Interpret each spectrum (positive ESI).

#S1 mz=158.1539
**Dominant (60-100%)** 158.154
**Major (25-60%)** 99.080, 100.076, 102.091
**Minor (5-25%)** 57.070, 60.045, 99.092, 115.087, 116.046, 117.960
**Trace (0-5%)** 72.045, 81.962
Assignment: Likely formula C9H19NO ([M+H]+, ion C9H20NO+). tR 6.7 min.
Possible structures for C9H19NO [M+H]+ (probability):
N,N-dibutylformamide, CCCCN(C=O)CCCC: 8%
N-heptylacetamide, CCCCCCCNC(C)=O: 5%
3-methyl-N-propylpentanamide, CCCNC(=O)CC(C)CC: 5%
something else: 82%
Annotated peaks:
57.070 C4H9+ (loss of C5H11NO)
60.045 C2H6NO+ (loss of C7H14)
72.045 C3H6NO+ (loss of C6H14)
99.080 C6H11O+ (loss of C3H9N)
100.076 C5H10NO+ (loss of C4H10)
102.091 C5H12NO+ (loss of C4H8)
158.154 C9H20NO+ (precursor)

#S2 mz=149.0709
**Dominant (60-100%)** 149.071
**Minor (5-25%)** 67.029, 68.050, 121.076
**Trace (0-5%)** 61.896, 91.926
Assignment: Likely formula C8H8N2O ([M+H]+, ion C8H9N2O+). tR 6.6 min.
Possible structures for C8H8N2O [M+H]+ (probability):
3-(1H-pyrrol-2-yl)-1,3-dihydropyrrol-2-one, O=C1NC=CC1c1ccc[nH]1: 37%
2-(2-cyclopropyl-1,3-oxazol-4-yl)acetonitrile, N#CCc1coc(C2CC2)n1: 3%
something else: 60%
Annotated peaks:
67.029 C3H3N2+ (loss of C5H6O)
68.050 C4H6N+ (loss of C4H3NO)
121.076 C7H9N2+ (loss of CO)
149.071 C8H9N2O+ (precursor)

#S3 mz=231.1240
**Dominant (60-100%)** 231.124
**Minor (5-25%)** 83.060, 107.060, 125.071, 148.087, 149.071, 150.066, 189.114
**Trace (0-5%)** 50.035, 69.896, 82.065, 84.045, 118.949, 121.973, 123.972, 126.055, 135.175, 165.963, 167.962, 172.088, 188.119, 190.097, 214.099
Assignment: Likely formula C12H14N4O ([M+H]+, ion C12H15N4O+). tR 6.6 min.
Possible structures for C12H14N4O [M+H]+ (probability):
Cc1cc(-n2c(C)nc(C)cc2=O)nc(C)n1 (in silico): 6%
Cc1cc(N2N=C(C3CC3)CC2=O)nc(C)n1: 4%
something else: 90%
Annotated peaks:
82.065 C5H8N+ (loss of C7H7N3O)
83.060 C4H7N2+ (loss of C8H8N2O)
84.045 C4H6NO+ (loss of C8H9N3)
107.060 C6H7N2+ (loss of C6H8N2O)
125.071 C6H9N2O+ (loss of C6H6N2)
148.087 C8H10N3+ (loss of C4H5NO)
149.071 C8H9N2O+ (loss of C4H6N2)
150.066 C7H8N3O+ (loss of C5H7N)
188.119 C11H14N3+ (loss of HNCO)
189.114 C10H13N4+ (loss of C2H2O)
190.097 C10H12N3O+ (loss of C2H3N)
231.124 C12H15N4O+ (precursor)

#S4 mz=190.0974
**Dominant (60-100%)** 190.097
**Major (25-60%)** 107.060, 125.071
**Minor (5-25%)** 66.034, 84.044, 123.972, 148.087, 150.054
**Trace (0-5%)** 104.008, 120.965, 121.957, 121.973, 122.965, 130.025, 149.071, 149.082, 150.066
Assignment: Likely formula C10H11N3O ([M+H]+, ion C10H12N3O+). tR 6.8 min.
Possible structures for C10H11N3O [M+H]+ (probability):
Cc1cc(C)n2c(=O)cc(C)nc2n1 (in silico): 20%
something else: 80%
Annotated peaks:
66.034 C4H4N+ (loss of C6H8N2O)
84.044 C4H6NO+ (loss of C6H6N2)
107.060 C6H7N2+ (loss of C4H5NO)
125.071 C6H9N2O+ (loss of C4H3N)
148.087 C8H10N3+ (loss of C2H2O)
149.071 C8H9N2O+ (loss of C2H3N)
150.066 C7H8N3O+ (loss of C3H4)
190.097 C10H12N3O+ (precursor)

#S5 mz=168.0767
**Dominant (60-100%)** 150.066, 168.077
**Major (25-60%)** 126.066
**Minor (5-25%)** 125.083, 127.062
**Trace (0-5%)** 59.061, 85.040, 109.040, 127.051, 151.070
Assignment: Likely formula C7H9N3O2 ([M+H]+, ion C7H10N3O2+). tR 6.5 min.
Possible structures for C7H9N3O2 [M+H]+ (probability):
N-(6-methoxypyrimidin-4-yl)acetamide, COc1cc(NC(C)=O)ncn1: 6%
CC(=O)c1c(N)nc(C)[nH]c1=O (in silico): 4%
N-(2-methyl-6-oxo-1H-pyrimidin-4-yl)acetamide, CC(=O)Nc1cc(=O)[nH]c(C)n1 (in silico): 3%
something else: 87%
Annotated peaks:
59.061 C2H7N2+ (loss of C5H3NO2)
126.066 C5H8N3O+ (loss of C2H2O)
150.066 C7H8N3O+ (loss of H2O)
168.077 C7H10N3O2+ (precursor)

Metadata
Source given for the study: environmental samples
MS platform: Q Exactive
Preparation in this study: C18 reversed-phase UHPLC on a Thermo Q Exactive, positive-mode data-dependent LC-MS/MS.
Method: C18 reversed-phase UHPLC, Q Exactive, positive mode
Data set: EMP 500 Metabolomics
Tags: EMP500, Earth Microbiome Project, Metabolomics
